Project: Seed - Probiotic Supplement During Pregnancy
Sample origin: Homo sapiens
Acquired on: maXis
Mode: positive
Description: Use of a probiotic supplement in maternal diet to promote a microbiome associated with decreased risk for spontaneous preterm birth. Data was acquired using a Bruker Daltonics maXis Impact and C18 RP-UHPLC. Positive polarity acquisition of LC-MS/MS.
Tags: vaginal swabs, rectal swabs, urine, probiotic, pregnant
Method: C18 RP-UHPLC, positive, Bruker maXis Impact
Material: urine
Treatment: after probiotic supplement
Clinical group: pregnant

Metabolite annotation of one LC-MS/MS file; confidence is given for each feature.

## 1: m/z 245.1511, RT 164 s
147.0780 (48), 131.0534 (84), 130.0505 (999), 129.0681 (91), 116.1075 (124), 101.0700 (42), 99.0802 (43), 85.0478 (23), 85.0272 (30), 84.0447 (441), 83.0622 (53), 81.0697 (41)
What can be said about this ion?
C11H20N2O4, [M+H]+, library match (level 2). SMILES CCCCCC(=O)NC(CCC(N)=O)C(=O)O.
Assigned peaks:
- 84.0447 C4H6NO+
- 99.0802 C6H11O+ from *C(=O)CCCCC
- 116.1075 C6H14NO+ from *NC(=O)CCCCC
- 130.0505 C5H8NO3+ from *C(CCC(N)=O)C(=O)O
- 147.0780 C5H11N2O3+ from *NC(CCC(N)=O)C(=O)O

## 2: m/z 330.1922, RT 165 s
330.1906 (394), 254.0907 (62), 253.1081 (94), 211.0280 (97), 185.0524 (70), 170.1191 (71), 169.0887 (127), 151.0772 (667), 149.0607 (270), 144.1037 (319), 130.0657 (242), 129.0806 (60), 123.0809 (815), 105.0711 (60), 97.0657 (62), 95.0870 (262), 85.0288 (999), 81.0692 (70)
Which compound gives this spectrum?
[M+H]+ of CAR 9:2;O2, C16H27NO6 (rule-based lipid annotation).
Assigned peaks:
- 85.0288 C4H5O2+
- 95.0870 C7H11+
- 97.0657 C6H9O+
- 105.0711 C8H9+
- 123.0809 C8H11O+
- 130.0657 C9H8N+
- 149.0607 C9H9O2+
- 169.0887 C12H11N+•
- 170.1191 C9H16NO2+
- 253.1081 C13H17O5+ (C3H11NO lost)
- 330.1906 C16H28NO6+ (precursor)

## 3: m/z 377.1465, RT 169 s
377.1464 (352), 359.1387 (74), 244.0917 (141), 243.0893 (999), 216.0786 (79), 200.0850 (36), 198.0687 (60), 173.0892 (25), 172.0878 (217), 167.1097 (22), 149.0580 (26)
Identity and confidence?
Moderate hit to Riboflavin, Cc1cc2nc3c(=O)[nH]c(=O)nc-3n(CC(O)C(O)C(O)CO)c2cc1C; C17H20N4O6 as [M+H]+. The formula is firmer than the structure. Belongs to Pteridines and derivatives.
Assigned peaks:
- 172.0878 C10H10N3+
- 243.0893 C12H11N4O2+
- 377.1464 C17H21N4O6+ (precursor)

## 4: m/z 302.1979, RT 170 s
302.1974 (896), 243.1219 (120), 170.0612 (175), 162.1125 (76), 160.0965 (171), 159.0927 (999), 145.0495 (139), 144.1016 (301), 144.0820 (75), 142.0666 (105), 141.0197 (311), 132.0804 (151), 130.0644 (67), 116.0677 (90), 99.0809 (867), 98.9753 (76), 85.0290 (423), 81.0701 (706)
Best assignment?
[M+H]+ of CAR 8:1;O, C15H27NO5 (rule-based lipid annotation).
Assigned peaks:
- 81.0701 C6H9+
- 85.0290 C4H5O2+
- 99.0809 C6H11O+
- 132.0804 C9H10N+
- 141.0197 C6H5O4+
- 142.0666 C10H8N+
- 144.0820 C10H10N+
- 144.1016 C7H14NO2+
- 145.0495 C6H9O4+
- 162.1125 C7H16NO3+
- 302.1974 C15H28NO5+ (precursor)

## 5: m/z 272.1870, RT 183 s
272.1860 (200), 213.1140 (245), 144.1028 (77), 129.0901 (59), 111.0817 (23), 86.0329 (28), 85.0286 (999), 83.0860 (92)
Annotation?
CAR 7:1, C14H25NO4, [M+H]+; acylcarnitine by its class-specific fragments.
Assigned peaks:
- 83.0860 C6H11+
- 85.0286 C4H5O2+
- 144.1028 C7H14NO2+
- 213.1140 C11H17O4+ (C3H9N lost)
- 272.1860 C14H26NO4+ (precursor)

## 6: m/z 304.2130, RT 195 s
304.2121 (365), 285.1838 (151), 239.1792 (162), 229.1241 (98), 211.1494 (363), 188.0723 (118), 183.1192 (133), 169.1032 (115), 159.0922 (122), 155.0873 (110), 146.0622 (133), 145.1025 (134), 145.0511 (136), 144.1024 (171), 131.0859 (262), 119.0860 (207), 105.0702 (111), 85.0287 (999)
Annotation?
Lipid: CAR 8:0;O (C15H29NO5, [M+H]+).
Assigned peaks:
- 85.0287 C4H5O2+
- 105.0702 C8H9+
- 119.0860 C9H11+
- 131.0859 C10H11+
- 144.1024 C7H14NO2+
- 145.0511 C6H9O4+
- 145.1025 C11H13+
- 304.2121 C15H30NO5+ (precursor)

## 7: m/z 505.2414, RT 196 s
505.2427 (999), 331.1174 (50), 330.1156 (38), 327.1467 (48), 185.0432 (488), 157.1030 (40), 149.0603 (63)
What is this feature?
Unassigned.

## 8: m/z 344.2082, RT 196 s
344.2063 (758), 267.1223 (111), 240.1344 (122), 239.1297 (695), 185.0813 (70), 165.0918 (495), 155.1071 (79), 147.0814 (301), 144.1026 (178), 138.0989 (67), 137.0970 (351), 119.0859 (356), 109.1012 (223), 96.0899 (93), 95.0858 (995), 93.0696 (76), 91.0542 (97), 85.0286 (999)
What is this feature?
CAR 10:2;O2, C17H29NO6, [M+H]+; acylcarnitine by its class-specific fragments.
Assigned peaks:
- 85.0286 C4H5O2+
- 91.0542 C7H7+
- 93.0696 C7H9+
- 95.0858 C7H11+
- 109.1012 C8H13+
- 119.0859 C9H11+
- 137.0970 C9H13O+
- 144.1026 C7H14NO2+
- 147.0814 C10H11O+
- 155.1071 C9H15O2+
- 165.0918 C10H13O2+
- 185.0813 C9H13O4+
- 239.1297 C13H19O4+
- 344.2063 C17H30NO6+ (precursor)
